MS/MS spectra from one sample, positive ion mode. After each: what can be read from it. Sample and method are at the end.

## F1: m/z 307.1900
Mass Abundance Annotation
79.0548 0.74 C6H7+
81.0705 0.95 C6H9+
91.0547 0.81 C7H7+
93.0702 0.88 C7H9+
95.0497 0.68 C6H7O+
121.0649 0.65 C8H9O+
131.0855 0.69 C10H11+
149.0598 1.00 C9H9O2+
175.0757 0.66 C11H11O2+
307.1892 0.93 C18H27O4+ (precursor)
Assignment: Composition C18H27O4+; not identified further. It comes off at 4.3 min.

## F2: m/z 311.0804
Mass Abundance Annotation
92.0499 0.21 C6H6N+
108.0447 0.37 C6H6NO+
155.0689 0.04
156.0113 0.56 C6H6NO2S+
156.0767 0.73 C6H10N3O2+
173.0583 0.06
218.0228 0.14 C6H8N3O4S+ (C6H7N lost)
230.0796 0.05
245.1030 0.23 C12H13N4O2+ (H2O2S lost)
311.0804 1.00 C12H15N4O4S+ (precursor)
Assignment: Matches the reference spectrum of Sulfadimethoxine. Formula C12H14N4O4S, ion [M+H]+, structure COc1cc(NS(=O)(=O)c2ccc(N)cc2)nc(OC)n1. Class: Benzenoids / Benzene and substituted derivatives. It comes off at 4.1 min.

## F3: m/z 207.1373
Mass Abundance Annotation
97.0652 0.25 C6H9O+
109.0650 1.00 C7H9O+ (C6H10O lost)
111.0807 0.82 C7H11O+ (C6H8O lost)
119.0857 0.27 C9H11+ (C4H8O2 lost)
147.1167 0.55 C11H15+ (C2H4O2 lost)
149.0960 0.35 C10H13O+ (C3H6O lost)
165.1273 0.31 C11H17O+ (C2H2O lost)
171.1167 0.33 C13H15+ (2 H2O lost)
189.1272 0.49 C13H17O+ (H2O lost)
207.1378 0.47 C13H19O2+ (precursor)
Assignment: Composition C13H19O2+; not identified further. It comes off at 4.6 min.

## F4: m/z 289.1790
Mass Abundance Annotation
90.9771 0.80
91.0546 0.76 C7H7+
93.0704 0.70 C7H9+
105.0704 0.78 C8H9+
117.0702 0.88 C9H9+
131.0856 0.91 C10H11+
155.0857 0.72 C12H11+
175.0749 0.84 C11H11O2+
271.1675 0.70
289.1794 1.00 C18H25O3+ (precursor)
Assignment: Composition C18H25O3+; not identified further. It comes off at 4.2 min.

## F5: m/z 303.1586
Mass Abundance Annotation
91.0547 0.56 C7H7+
95.0859 0.36 C7H11+
129.0699 0.39 C10H9+
131.0855 0.36 C10H11+
143.0855 0.38 C11H11+
147.0440 1.00 C9H7O2+
155.0855 0.39 C12H11+
175.0389 0.37 C10H7O3+
285.1482 0.38 C18H21O3+ (H2O lost)
303.1595 0.66 C18H23O4+ (precursor)
Assignment: Composition C18H23O4+; not identified further. It comes off at 4.6 min.

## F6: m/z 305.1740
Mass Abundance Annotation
95.0495 0.72 C6H7O+
105.0701 0.82 C8H9+
107.0493 0.93 C7H7O+
131.0855 0.76 C10H11+
133.0645 0.70 C9H9O+
147.0806 0.74 C10H11O+
149.0596 1.00 C9H9O2+
161.0593 0.77 C10H9O2+
287.1638 0.77 C18H23O3+ (H2O lost)
305.1727 0.96 C18H25O4+ (precursor)
Assignment: Composition C18H25O4+; not identified further. It comes off at 3.9 min.

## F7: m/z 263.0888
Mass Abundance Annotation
91.0546 0.01 C7H7+
129.0699 0.01 C10H9+
131.0857 0.01 C10H11+
133.0650 0.01 C9H9O+
161.0963 0.01 C11H13O+
203.0688 0.02 C10H12NaO3+ (C2H4O2 lost)
231.0627 0.24 C11H12NaO4+ (CH4O lost)
245.0798 0.01 C12H14NaO4+ (H2O lost)
245.1165 0.02
263.0888 1.00 C12H16NaO5+ (precursor)
Assignment: Likely formula C12H16O5 ([M+Na]+, ion C12H16NaO5+). It comes off at 3.8 min.

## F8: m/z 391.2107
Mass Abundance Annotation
83.0497 0.02
93.0704 0.02
149.0233 0.58 C8H5O3+
167.0341 0.04 C8H7O4+
261.1112 0.03 C15H17O4+
263.0896 0.03
359.1470 0.02
373.1622 0.03
373.2031 0.06 C22H29O5+ (H2O lost)
391.2111 1.00 C22H31O6+ (precursor)
Assignment: Composition C22H31O6+; not identified further. It comes off at 4.2 min.

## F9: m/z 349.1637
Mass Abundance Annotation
79.0546 0.02
87.0445 0.23 C4H7O2+
91.0546 0.02
93.0703 0.02
115.0391 1.00 C5H7O3+
121.0651 0.02
125.0234 0.02
249.0757 0.02
317.1377 0.04 C18H21O5+ (CH4O lost)
349.1631 0.04 C19H25O6+ (precursor)
Assignment: Composition C19H25O6+; not identified further. It comes off at 4.5 min.

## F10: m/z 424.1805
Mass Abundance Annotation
135.0439 0.02
149.0596 0.09 C9H9O2+
177.0545 0.26 C10H9O3+
191.0702 0.03
195.0651 0.17 C10H11O4+
209.0807 1.00 C11H13O4+
Assignment: Likely formula C17H26O11 ([M+NH4]+, ion C17H30NO11+). Class: Prenol lipids. It comes off at 2.8 min.
Chance of each structure for C17H26O11 [M+NH4]+: Ipolamiide, COC(=O)C1=COC(OC2OC(CO)C(O)C(O)C2O)C2C(C)(O)CCC12O, p=0.29; 5,9-epi-penstemoside, COC(=O)C1=COC(OC2OC(CO)C(O)C(O)C2O)C2C(C)CC(O)C12O, p=0.06; Shanzhiside methyl ester, COC(=O)C1=COC(OC2OC(CO)C(O)C(O)C2O)C2C1C(O)CC2(C)O, p=0.06; other, p=0.59

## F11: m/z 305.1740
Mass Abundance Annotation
81.0705 0.22 C6H9+
91.0547 0.28 C7H7+
105.0702 0.23 C8H9+
119.0857 0.23 C9H11+
131.0856 0.23 C10H11+
143.0856 0.23 C11H11+
149.0597 0.33 C9H9O2+
259.1697 0.37 C17H23O2+ (CH2O2 lost)
287.1640 0.30 C18H23O3+ (H2O lost)
305.1739 1.00 C18H25O4+ (precursor)
Assignment: Composition C18H25O4+; not identified further. It comes off at 4.3 min.

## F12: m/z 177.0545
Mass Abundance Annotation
88.9690 0.05
91.0547 0.16 C7H7+ (C3H2O3 lost)
93.0703 0.41 C7H9+ (C3O3 lost)
95.0496 0.06 C6H7O+ (C4H2O2 lost)
105.0702 0.06 C8H9+ (C2O3 lost)
121.0650 0.25 C8H9O+ (C2O2 lost)
128.9509 0.23
135.9454 0.09
149.0597 1.00 C9H9O2+ (CO lost)
177.0545 0.31 C10H9O3+ (precursor)
Assignment: Ion formula probably C10H9O3+. It comes off at 3.3 min.

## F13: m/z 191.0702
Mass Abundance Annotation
91.0547 0.04 C7H7+
95.0496 0.04 C6H7O+ (C5H4O2 lost)
103.0545 0.06 C8H7+ (C3H4O3 lost)
119.0857 0.09 C9H11+ (C2O3 lost)
131.0492 0.24 C9H7O+ (C2H4O2 lost)
132.0571 0.03
135.0803 0.04 C9H11O+ (C2O2 lost)
149.0599 0.04 C9H9O2+ (C2H2O lost)
159.0440 1.00 C10H7O2+ (CH4O lost)
191.0701 0.71 C11H11O3+ (precursor)
Assignment: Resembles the [M+H-H2O]+ spectrum of Sinapyl alcohol (COc1cc(C=CCO)cc(OC)c1O, m/z 193.0859); the precursor differs by -H2. (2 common, 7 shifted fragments) Ion formula C11H11O3+. Treat the relationship as a lead only. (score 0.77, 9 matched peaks). It comes off at 3.2 min.

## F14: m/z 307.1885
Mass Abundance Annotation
91.0547 0.26 C7H7+
93.0703 0.28 C7H9+
105.0702 0.28 C8H9+
119.0857 0.24 C9H11+
129.0699 0.29 C10H9+
131.0856 0.33 C10H11+
147.0804 0.28 C10H11O+
149.0596 0.47 C9H9O2+
175.0753 1.00 C11H11O2+
271.1685 0.26 C18H23O2+ (2 H2O lost)
Assignment: Composition C18H27O4+; not identified further. It comes off at 3.7 min.
Chance of each structure for C18H28O5 [M+H-H2O]+: CCCCCC(=O)CCC1C(=O)CC(O)C1CC=CCC(=O)O, p=0.13; other, p=0.87

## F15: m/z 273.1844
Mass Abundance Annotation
117.0700 0.25 C9H9+
129.0699 0.29 C10H9+
131.0855 0.24 C10H11+
143.0855 0.40 C11H11+
145.1011 0.20 C11H13+
157.1010 0.45 C12H13+
171.1166 0.40 C13H15+
213.1635 1.00 C16H21+ (C2H4O2 lost)
255.1741 0.20 C18H23O+ (H2O lost)
273.1859 0.99 C18H25O2+ (precursor)
Assignment: Composition C18H25O2+; not identified further. It comes off at 4.7 min.

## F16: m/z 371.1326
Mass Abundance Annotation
93.0703 0.07
121.0651 0.05 C8H9O+
131.0491 0.02 C9H7O+
133.0649 0.04 C9H9O+
149.0597 0.59 C9H9O2+
159.0440 0.17 C10H7O2+
177.0545 1.00 C10H9O3+
191.0702 0.60 C11H11O3+
195.0651 0.16 C10H11O4+
209.0807 0.10 C11H13O4+
Assignment: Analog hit: Dehydrologanin | COC(=O)C1=COC(OC2OC(CO)C(O)C(O)C2O)C2C(C)C(=O)CC12 | [M+H]+ | delta -18.0106 | -H2O. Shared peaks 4, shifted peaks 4. Ion formula C17H23O9+. Reads as water lost: an anhydro form, or an in-source dehydration ion of the same compound. The link is tentative. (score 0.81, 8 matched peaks). It comes off at 2.8 min.

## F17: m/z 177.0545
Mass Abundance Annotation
91.0547 0.09 C7H7+ (C3H2O3 lost)
93.0703 0.17 C7H9+ (C3O3 lost)
103.0546 0.11 C8H7+ (C2H2O3 lost)
105.0701 0.07 C8H9+ (C2O3 lost)
121.0286 0.25 C7H5O2+ (C3H4O lost)
121.0648 0.21 C8H9O+ (C2O2 lost)
128.9509 0.14
131.0857 0.08
149.0597 0.46 C9H9O2+ (CO lost)
177.0545 1.00 C10H9O3+ (precursor)
Assignment: Composition C10H9O3+; not identified further. It comes off at 3.8 min.

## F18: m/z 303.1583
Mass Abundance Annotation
143.0855 0.81 C11H11+
155.0857 0.50 C12H11+
169.1012 0.56 C13H13+
181.1008 0.79 C14H13+
225.1271 0.52 C16H17O+ (C2H6O3 lost)
241.1216 0.68 C16H17O2+ (C2H6O2 lost)
243.1380 0.56 C16H19O2+ (C2H4O2 lost)
267.1374 0.70 C18H19O2+ (2 H2O lost)
285.1477 1.00 C18H21O3+ (H2O lost)
303.1586 0.71 C18H23O4+ (precursor)
Assignment: Composition C18H23O4+; not identified further. It comes off at 3.7 min.

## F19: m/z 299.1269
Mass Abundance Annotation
81.0704 0.18 C6H9+
91.0547 0.16 C7H7+
109.0650 1.00 C7H9O+
147.0439 0.43 C9H7O2+
155.0856 0.11 C12H11+
175.0390 0.10 C10H7O3+
211.1112 0.11 C15H15O+ (C3H4O3 lost)
239.1068 0.13 C16H15O2+ (C2H4O2 lost)
253.1222 0.13 C17H17O2+ (CH2O2 lost)
299.1277 0.31 C18H19O4+ (precursor)
Assignment: Ion formula probably C18H19O4+. It comes off at 3.7 min.

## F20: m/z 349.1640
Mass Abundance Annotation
87.0446 0.08 C4H7O2+
115.0391 0.27 C5H7O3+
159.0803 0.06 C11H11O+
219.0650 0.12 C12H11O4+
247.0598 0.14 C13H11O5+
279.0859 0.06 C14H15O6+ (C5H10 lost)
299.1275 0.10 C18H19O4+ (CH6O2 lost)
317.1379 0.29 C18H21O5+ (CH4O lost)
331.1535 0.10 C19H23O5+ (H2O lost)
349.1635 1.00 C19H25O6+ (precursor)
Assignment: Composition C19H25O6+; not identified further. It comes off at 4.1 min.

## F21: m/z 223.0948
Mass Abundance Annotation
87.0446 0.10 C4H7O2+
107.0495 0.03
109.0652 0.04 C7H9O+
115.0392 0.47 C5H7O3+
121.0650 0.05 C8H9O+
135.0441 0.08 C8H7O2+ (C4H8O2 lost)
149.0597 0.10 C9H9O2+ (C3H6O2 lost)
163.1117 0.03
191.0702 1.00 C11H11O3+ (CH4O lost)
223.0961 0.14 C12H15O4+ (precursor)
Assignment: Likely formula C12H14O4 ([M+H]+, ion C12H15O4+). It comes off at 4.2 min.

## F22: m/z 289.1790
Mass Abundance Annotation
81.0704 0.20 C6H9+
91.0547 0.16 C7H7+
105.0702 0.16 C8H9+
129.0699 0.34 C10H9+
131.0856 0.18 C10H11+
133.0649 0.17 C9H9O+
147.0803 0.31 C10H11O+
173.0959 0.18 C12H13O+
175.0753 1.00 C11H11O2+
271.1689 0.19 C18H23O2+ (H2O lost)
Assignment: Composition C18H25O3+; not identified further. It comes off at 3.7 min.

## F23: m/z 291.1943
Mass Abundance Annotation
101.0237 0.38 C4H5O3+
143.0855 0.32 C11H11+
145.1010 0.33 C11H13+
149.0596 0.76 C9H9O2+
157.1010 0.34 C12H13+
163.0752 0.55 C10H11O2+
171.1166 0.33 C13H15+
213.1637 0.66 C16H21+ (C2H6O3 lost)
273.1844 1.00 C18H25O2+ (H2O lost)
291.1945 0.47 C18H27O3+ (precursor)
Assignment: Composition C18H27O3+; not identified further. It comes off at 4.6 min.

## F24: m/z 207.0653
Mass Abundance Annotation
91.0546 0.35 C7H7+
105.0701 0.39 C8H9+
119.0856 0.37 C9H11+ (C2O4 lost)
147.0439 0.60 C9H7O2+ (C2H4O2 lost)
147.0804 0.45
161.0958 0.37
175.0389 0.47 C10H7O3+ (CH4O lost)
189.0545 0.87 C11H9O3+ (H2O lost)
193.0494 0.41 C10H9O4+ (CH2 lost)
207.0651 1.00 C11H11O4+ (precursor)
Assignment: Ion formula probably C11H11O4+. It comes off at 3.2 min.

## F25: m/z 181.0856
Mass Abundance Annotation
79.0548 0.31 C6H7+
93.0703 0.65 C7H9+ (C3H4O3 lost)
107.0494 0.28 C7H7O+ (C3H6O2 lost)
111.9686 0.42
121.0649 1.00 C8H9O+ (C2H4O2 lost)
135.0804 0.56 C9H11O+ (CH2O2 lost)
139.0752 0.36 C8H11O2+ (C2H2O lost)
149.0597 0.42 C9H9O2+ (CH4O lost)
163.0751 0.24 C10H11O2+ (H2O lost)
181.0856 0.46 C10H13O3+ (precursor)
Assignment: Composition C10H13O3+; not identified further. It comes off at 2.9 min.

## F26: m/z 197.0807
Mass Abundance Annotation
95.0495 0.04 C6H7O+
109.0653 0.04 C7H9O+ (C3H4O3 lost)
123.0442 0.63 C7H7O2+ (C3H6O2 lost)
123.0802 0.03 C8H11O+ (C2H2O3 lost)
137.0596 0.30 C8H9O2+ (C2H4O2 lost)
151.0753 0.06 C9H11O2+ (CH2O2 lost)
165.0546 0.27 C9H9O3+ (CH4O lost)
179.0706 0.03 C10H11O3+ (H2O lost)
183.0651 0.34 C9H11O4+ (CH2 lost)
197.0807 1.00 C10H13O4+ (precursor)
Assignment: Composition C10H13O4+; not identified further. It comes off at 3.2 min.

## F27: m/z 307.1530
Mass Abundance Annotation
101.0237 0.06 C4H5O3+
122.0363 0.11 C7H6O2+•
125.0234 0.12 C6H5O3+
139.0753 0.23 C8H11O2+
145.1012 0.06 C11H13+
195.0650 0.42 C10H11O4+
237.0754 0.10 C12H13O5+ (C5H10 lost)
238.0833 0.21 C12H14O5+•
289.1432 0.08 C17H21O4+ (H2O lost)
307.1534 1.00 C17H23O5+ (precursor)
Assignment: Likely formula C17H22O5 ([M+H]+, ion C17H23O5+). It comes off at 4.1 min.

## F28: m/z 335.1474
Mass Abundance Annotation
91.0549 0.14 C7H7+
95.0497 0.18 C6H7O+
109.0651 0.23 C7H9O+
129.0701 0.14 C10H9+
131.0854 0.14 C10H11+
145.0648 0.13 C10H9O+
155.0854 0.14 C12H11+
299.1281 0.19 C18H19O4+ (2 H2O lost)
317.1374 0.53 C18H21O5+ (H2O lost)
335.1481 1.00 C18H23O6+ (precursor)
Assignment: Ion formula probably C18H23O6+. It comes off at 3.5 min.

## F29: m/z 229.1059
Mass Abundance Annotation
87.0445 0.14 C4H7O2+
95.0496 0.08 C6H7O+
109.0653 0.09 C7H9O+
115.0392 0.61 C5H7O3+
137.0598 0.38 C8H9O2+ (C3H8O3 lost)
147.0804 0.09 C10H11O+ (CH6O4 lost)
165.0547 0.07 C9H9O3+ (C2H8O2 lost)
165.0906 0.10 C10H13O2+ (CH2O2 + H2O lost)
169.0862 0.07 C9H13O3+ (C2H4O2 lost)
197.0809 1.00 C10H13O4+ (CH4O lost)
Assignment: Ion formula probably C11H17O5+. It comes off at 3.4 min.

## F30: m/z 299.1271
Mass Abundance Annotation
155.0854 0.20 C12H11+
183.0805 0.26 C13H11O+
197.0961 0.20 C14H13O+
201.0908 0.24 C13H13O2+ (C5H6O2 lost)
211.1117 0.22 C15H15O+ (C3H4O3 lost)
239.1066 0.24 C16H15O2+ (C2H4O2 lost)
243.1013 0.39 C15H15O3+ (C3H4O lost)
253.1219 0.23 C17H17O2+ (CH2O2 lost)
257.1169 0.25 C16H17O3+ (C2H2O lost)
299.1272 1.00 C18H19O4+ (precursor)
Assignment: Composition C18H19O4+; not identified further. It comes off at 4.1 min.

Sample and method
Source: Stachytarpheta cayennensis
Mass spectrometer: Q Exactive
Material: plant
Method: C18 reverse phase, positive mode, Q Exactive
Latitude and longitude as deposited: 21.64 N, 158.07 W
Extract: methanol-water (4:1)
Dataset: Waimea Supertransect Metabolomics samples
